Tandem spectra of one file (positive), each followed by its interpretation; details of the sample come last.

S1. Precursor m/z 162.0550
89.038;11 <C7H5+ loss of C2H3NO2>, 106.065;18 <C7H8N+ loss of C2O2>, 107.049;17 <C7H7O+ loss of C2HNO>, 116.049;36 <C8H6N+ loss of CH2O2>, 117.057;4, 133.052;4, 134.060;39 <C8H8NO+ loss of CO>, 144.044;100 <C9H6NO+ loss of H2O>, 162.055;54 <C9H8NO2+ precursor>
-> The ion is C9H8NO2+. Class: Quinolines and derivatives. Observed at 2.7 min.

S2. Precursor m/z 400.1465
136.062;100 <C5H6N5+>, 178.073;7 <C7H8N5O+>, 208.083;5, 232.083;9, 250.094;11 <C12H14N2O4+•>, 268.104;74 <C12H16N2O5+•>
-> Likely formula C15H21N5O8 ([M+H]+, ion C15H22N5O8+). Observed at 2.9 min.
Ranked candidates for C15H21N5O8 [M+H]+: OCC1OC(Nc2ncnc3c2ncn3C2OC(CO)C(O)C2O)C(O)C1O 15% | Nc1ncnc2c1ncn2C1OC(COC2OC(CO)C(O)C2O)C(O)C1O 4% | other 81%

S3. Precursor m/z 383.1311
136.061;39 <C5H6N5+>, 162.077;2, 188.056;7 <C8H6N5O+>, 192.051;13 <C7H6N5O2+>, 205.083;12 <C8H9N6O+>, 234.062;61 <C9H8N5O3+>, 251.089;100 <C9H11N6O3+>
-> Likely formula C14H18N6O7 ([M+H]+, ion C14H19N6O7+). Class: Purine nucleosides. Observed at 2.9 min.
Ranked candidates for C14H18N6O7 [M+H]+: NC(=O)CC(Nc1ncnc2c1ncn2C1OC(CO)C(O)C1O)C(=O)O (in silico) 20% | NC(CC(=O)O)C(=O)Nc1ncnc2c1ncn2C1OC(CO)C(O)C1O 5% | other 75%

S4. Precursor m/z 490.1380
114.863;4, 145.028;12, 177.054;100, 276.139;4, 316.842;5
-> Unknown. Observed at 2.9 min.

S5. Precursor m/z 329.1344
85.028;3, 86.096;3, 100.023;2, 116.070;7 <C5H10NO2+>, 122.059;8 <C7H8NO+>, 127.039;3, 150.055;81 <C8H8NO2+>, 168.065;100 <C8H10NO3+>, 223.043;5, 294.366;2
-> The ion is C14H21N2O7+. Observed at 2.9 min.

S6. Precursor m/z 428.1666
101.070;13 <C4H9N2O+>, 140.070;59 <C7H10NO2+>, 152.070;29 <C8H10NO2+>, 168.065;42 <C8H10NO3+>, 181.049;16 <C9H9O4+>, 185.092;25 <C8H13N2O3+>, 198.076;38 <C9H12NO4+>, 203.102;100 <C8H15N2O4+>, 263.103;19 <C13H15N2O4+>, 309.108;14
-> Likely formula C18H25N3O9 ([M+H]+, ion C18H26N3O9+). Observed at 3.0 min.
Ranked candidates for C18H25N3O9 [M+H]+: CC(O)C(N)C(=O)NC(CCC(=O)O)C(=O)NC(Cc1ccc(O)c(O)c1)C(=O)O (in silico) 14% | other 86%

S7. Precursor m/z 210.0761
94.065;31 <C6H8N+>, 106.065;25 <C7H8N+>, 118.065;17 <C8H8N+ loss of C2H4O4>, 122.059;100 <C7H8NO+ loss of C3H4O3>, 136.075;7 <C8H10NO+ loss of C2H2O3>, 140.070;25 <C7H10NO2+ loss of C3H2O2>, 148.075;17 <C9H10NO+ loss of CH2O3>, 150.054;29 <C8H8NO2+ loss of C2H4O2>, 164.070;8 <C9H10NO2+ loss of CH2O2>, 182.081;10 <C9H12NO3+ loss of CO>
-> Likely formula C10H11NO4 ([M+H]+, ion C10H12NO4+). Observed at 3.0 min.

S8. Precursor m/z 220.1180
85.064;17 <C5H9O+>, 90.055;100 <C3H8NO2+>, 95.049;15 <C6H7O+>, 98.023;30 <C4H4NO2+>, 103.075;7 <C5H11O2+>, 116.034;23 <C4H6NO3+>, 124.075;61 <C7H10NO+ loss of C2H8O4>, 142.086;20 <C7H12NO2+ loss of C2H6O3>, 184.096;10 <C9H14NO3+ loss of 2 H2O>, 202.107;11 <C9H16NO4+ loss of H2O>
-> Likely formula C9H17NO5 ([M+H]+, ion C9H18NO5+). Observed at 3.1 min.
Ranked candidates for C9H17NO5 [M+H]+: pantothenic acid, CC(C)(CO)C(O)C(=O)NCCC(=O)O 42% | other 58%

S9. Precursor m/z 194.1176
107.049;25 <C7H7O+ loss of C4H9NO>, 120.999;5, 125.013;4, 135.044;100 <C8H7O2+ loss of C3H9N>, 194.119;5 <C11H16NO2+ precursor>
-> The ion is C11H16NO2+. Observed at 3.1 min.

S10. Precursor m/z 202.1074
85.064;16 <C5H9O+>, 95.049;32 <C6H7O+>, 96.080;15 <C6H10N+>, 98.023;63 <C4H4NO2+>, 113.059;27 <C6H9O2+ loss of C3H7NO2>, 116.034;44 <C4H6NO3+ loss of C5H10O>, 124.075;96 <C7H10NO+ loss of C2H6O3>, 142.086;100 <C7H12NO2+ loss of C2H4O2>, 184.097;13 <C9H14NO3+ loss of H2O>, 202.107;20 <C9H16NO4+ precursor>
-> The ion is C9H16NO4+. Observed at 3.1 min.

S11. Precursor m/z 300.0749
86.096;34 <C5H12N+>, 90.055;72 <C3H8NO2+>, 95.049;19 <C6H7O+>, 98.023;37 <C4H4NO2+>, 116.034;34 <C4H6NO3+>, 124.075;100 <C7H10NO+>, 142.086;50 <C7H12NO2+>, 160.096;13 <C7H14NO3+>, 184.096;47, 202.107;31 <C9H16NO4+ loss of H2O4S>
-> Likely formula C9H17NO8S ([M+H]+, ion C9H18NO8S+). Class: Carboxylic acids and derivatives. Observed at 3.1 min.
Ranked candidates for C9H17NO8S [M+H]+: CC(C)(COS(=O)(=O)O)C(O)C(=O)NCCC(=O)O (in silico) 14% | CC(C)(CO)C(OS(=O)(=O)O)C(=O)NCCC(=O)O (in silico) 4% | CC(C)(CO)C(O)C(=O)NCCC(=O)OS(=O)(=O)O 3% | other 79%

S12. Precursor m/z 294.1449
84.044;10 <C4H6NO+>, 120.080;100 <C8H10N+>, 130.049;72 <C5H8NO3+>, 147.076;22 <C5H11N2O3+>, 203.925;6
-> Likely formula C14H19N3O4 ([M+H]+, ion C14H20N3O4+). Class: Carboxylic acids and derivatives. Observed at 3.1 min.
Ranked candidates for C14H19N3O4 [M+H]+: Phe-Gln, NC(=O)CCC(NC(=O)C(N)Cc1ccccc1)C(=O)O 35% | other 65%

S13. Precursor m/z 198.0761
80.050;4 <C5H6N+>, 92.049;4 <C6H6N+>, 95.060;38, 96.044;6 <C5H6NO+>, 118.065;5 <C8H8N+ loss of CH4O4>, 124.039;100 <C6H6NO2+ loss of C3H6O2>, 136.075;5 <C8H10NO+ loss of CH2O3>, 153.041;4, 162.055;4 <C9H8NO2+ loss of 2 H2O>, 180.065;13 <C9H10NO3+ loss of H2O>
-> The ion is C9H12NO4+. Class: Pyridines and derivatives. Possibly formed in the source. Observed at 3.2 min.

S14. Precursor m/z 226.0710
108.080;11 <C7H10N+>, 110.060;12 <C6H8NO+>, 134.060;10 <C8H8NO+ loss of C2H4O4>, 136.075;76 <C8H10NO+ loss of C2H2O4>, 139.002;13, 140.070;10 <C7H10NO2+ loss of C3H2O3>, 152.070;100 <C8H10NO2+ loss of C2H2O3>, 154.086;15 <C8H12NO2+ loss of C2O3>, 180.065;52 <C9H10NO3+ loss of CH2O2>, 182.081;22 <C9H12NO3+ loss of CO2>
-> Likely formula C10H11NO5 ([M+H]+, ion C10H12NO5+). Observed at 3.3 min.

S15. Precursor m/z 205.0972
118.065;69 <C8H8N+ from *c1c[nH]c2ccccc12>, 130.064;4 <C9H8N+ indolylmethyl (quinolinium)>, 132.080;14 <C9H10N+ from *Cc1c[nH]c2ccccc12>, 142.065;6 <C10H8N+ loss of CH5NO2>, 143.073;7, 144.080;38 <C10H10N+ loss of CH3NO2>, 146.060;100 <C9H8NO+ loss of C2H5NO>, 159.091;9 <C10H11N2+ tryptophan immonium>, 170.060;13 <C11H8NO+ loss of H2O + NH3>, 188.070;7 <C11H10NO2+ loss of NH3>
-> C11H12N2O2, seen as [M+H]+. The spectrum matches Tryptophan, NC(Cc1c[nH]c2ccccc12)C(=O)O (MSI level 2). Belongs to Organoheterocyclic compounds / Indoles and derivatives. Observed at 3.3 min.

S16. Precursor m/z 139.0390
95.049;100 <C6H7O+ loss of CO2>, 105.044;16, 111.044;24 <C6H7O2+ loss of CO>, 121.028;60 <C7H5O2+ loss of H2O>, 121.039;20, 139.038;5 <C7H7O3+ precursor>
-> The ion is C7H7O3+. Class: Benzene and substituted derivatives. Observed at 3.3 min.

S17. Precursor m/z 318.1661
86.096;100 <C5H12N+>, 143.116;5, 157.133;14 <C8H17N2O+>, 161.910;3, 185.165;12 <C10H21N2O+>, 187.107;3
-> Likely formula C13H23N3O6 ([M+H]+, ion C13H24N3O6+). Class: Polypeptides. Observed at 3.4 min.

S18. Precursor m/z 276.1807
85.028;100 <C4H5O2+>, 86.096;24 <C5H12N+>, 92.905;5, 97.064;8 <C6H9O+>, 115.038;14 <C5H7O3+>, 115.075;17 <C6H11O2+>, 128.107;7 <C7H14NO+>, 144.101;7 <C7H14NO2+>, 173.128;20, 230.827;4
-> Lipid: CAR 6:0;O (C13H25NO5, [M+H]+). Observed at 3.4 min.

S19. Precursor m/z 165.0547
91.054;14 <C7H7+ loss of C2H2O3>, 91.059;3, 95.049;100 <C6H7O+ loss of C3H2O2>, 102.114;3, 105.044;4, 118.963;6, 119.049;17 <C8H7O+ loss of CH2O2>, 123.044;48 <C7H7O2+ loss of C2H2O>, 147.044;7 <C9H7O2+ loss of H2O>
-> The ion is C9H9O3+. Observed at 3.5 min.

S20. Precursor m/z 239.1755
81.069;12 <C6H9+>, 123.116;100 <C9H15+>, 166.086;93 <C9H12NO2+ loss of C4H11N>, 239.176;18 <C13H23N2O2+ precursor>
-> Likely formula C13H22N2O2 ([M+H]+, ion C13H23N2O2+). Observed at 3.5 min.
Ranked candidates for C13H22N2O2 [M+H]+: 1-(2,2,6,6-tetramethylpiperidin-4-yl)pyrrolidine-2,5-dione, CC1(C)CC(N2C(=O)CCC2=O)CC(C)(C)N1 49% | 1-(2,2,6,6-tetramethylpiperidin-4-yl)pyrrolidine-2,4-dione, CC1(C)CC(N2CC(=O)CC2=O)CC(C)(C)N1 12% | 3-(2,2,6,6-tetramethylpiperidin-4-yl)pyrrolidine-2,5-dione, CC1(C)CC(C2CC(=O)NC2=O)CC(C)(C)N1 4% | other 35%

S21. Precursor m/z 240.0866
89.059;5 <C4H9O2+>, 111.044;36 <C6H7O2+>, 139.039;100 <C7H7O3+>, 163.039;10 <C9H7O3+ loss of C2H7NO2>, 168.847;4, 181.050;5, 190.890;3
-> The ion is C11H14NO5+. Observed at 3.6 min.

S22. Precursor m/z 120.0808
91.054;15 <C7H7+ loss of CH3N>, 93.069;6 <C7H9+ loss of HCN>, 95.049;32, 102.046;2, 103.054;100 <C8H7+ loss of NH3>, 105.044;8, 118.065;2, 120.080;26 <C8H10N+ precursor>
-> The ion is C8H10N+. Observed at 3.6 min.

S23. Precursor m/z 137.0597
81.069;5 <C6H9+ loss of C2O2>, 91.054;11 <C7H7+ loss of CH2O2>, 94.041;15 <C6H6O+•>, 107.049;10 <C7H7O+ loss of CH2O>, 109.064;4, 111.044;3, 121.028;100 <C7H5O2+ loss of CH4>, 122.036;15 <C7H6O2+•>, 137.059;22 <C8H9O2+ precursor>
-> The ion is C8H9O2+. Observed at 3.6 min.

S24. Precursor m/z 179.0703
81.069;6 <C6H9+ loss of C4H2O3>, 91.054;12 <C7H7+ loss of C3H4O3>, 94.041;4, 107.049;5 <C7H7O+ loss of C3H4O2>, 109.064;5 <C7H9O+ loss of C3H2O2>, 119.049;9 <C8H7O+ loss of C2H4O2>, 121.028;13 <C7H5O2+ loss of C3H6O>, 122.036;7, 137.059;100 <C8H9O2+ loss of C2H2O>, 147.044;5 <C9H7O2+ loss of CH4O>
-> The ion is C10H11O3+. Possibly formed in the source. Observed at 3.6 min.

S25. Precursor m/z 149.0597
91.054;17 <C7H7+ loss of C2H2O2>, 93.069;21 <C7H9+ loss of C2O2>, 95.049;30 <C6H7O+ loss of C3H2O>, 103.054;100 <C8H7+ loss of CH2O2>, 105.044;8, 107.049;6 <C7H7O+ loss of C2H2O>, 121.064;6 <C8H9O+ loss of CO>, 131.049;3, 147.148;2
-> Likely formula C9H8O2 ([M+H]+, ion C9H9O2+). Observed at 3.6 min.

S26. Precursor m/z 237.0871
94.065;21 <C6H8N+>, 99.007;8 <C4H3O3+>, 118.065;38 <C8H8N+>, 120.044;15 <C7H6NO+>, 132.044;11 <C8H6NO+>, 134.080;6, 136.075;45 <C8H10NO+>, 146.060;100 <C9H8NO+ loss of C2H5NO3>, 150.054;11 <C8H8NO2+ loss of C3H5NO2>, 174.054;56 <C10H8NO2+ loss of CH5NO2>
-> [M+H]+ of C11H12N2O4. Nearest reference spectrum Formylkynurenine, NC(CC(=O)c1ccccc1NC=O)C(=O)O; the fit is partial, so an isomer is as likely. (Organooxygen compounds). Observed at 3.6 min.

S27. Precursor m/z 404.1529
101.035;1, 112.037;1, 153.052;1, 224.089;2 <C9H15NNaO4+>, 242.100;15 <C9H17NNaO5+>, 284.114;1, 287.110;28 <C11H20NaO7+>, 333.116;9, 404.153;100 <C15H27NNaO10+ precursor>
-> Likely formula C15H27NO10 ([M+Na]+, ion C15H27NNaO10+). Observed at 3.6 min.
Ranked candidates for C15H27NO10 [M+Na]+: CC(C)(COC1OC(CO)C(O)C(O)C1O)C(O)C(=O)NCCC(=O)O 19% | other 81%

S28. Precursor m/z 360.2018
89.059;12 <C4H9O2+>, 120.080;100, 131.049;5 <C9H7O+>, 133.086;6 <C6H13O3+>, 149.059;4, 166.086;36 <C9H12NO2+>, 195.123;3
-> The ion is best explained as C17H30NO7+. Observed at 3.6 min.

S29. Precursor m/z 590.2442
120.080;95 <C8H10N+>, 131.049;3, 131.070;11 <C6H11O3+>, 149.060;4 <C9H9O2+>, 166.086;100 <C9H12NO2+>
-> The ion is C26H40NO14+. Class: Carboxylic acids and derivatives. Observed at 3.7 min.

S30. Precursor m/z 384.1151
90.054;3, 136.061;7 <C5H6N5+ protonated adenine>, 162.077;12 <C7H8N5+>, 188.058;3, 192.051;8 <C7H6N5O2+>, 206.067;9 <C8H8N5O2+>, 234.062;16 <C9H8N5O3+>, 252.073;100 <C9H10N5O4+ from *n1cnc2c(NC(CC(=O)O)C(=O)O)ncnc21>
-> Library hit: S-N6-succinyladenosine; C14H17N5O8; [M+H]+; O=C(O)CC(Nc1ncnc2c1ncn2C1OC(CO)C(O)C1O)C(=O)O. Compound class: Nucleosides, nucleotides, and analogues / Purine nucleosides. Observed at 3.7 min.

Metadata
Organism: Sorghum bicolor
Instrument: Orbitrap Fusion
Strain: accession PI29
Method: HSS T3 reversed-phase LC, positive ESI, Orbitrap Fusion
Material: root
Dataset: Sorghum Root Metabolomics
MassIVE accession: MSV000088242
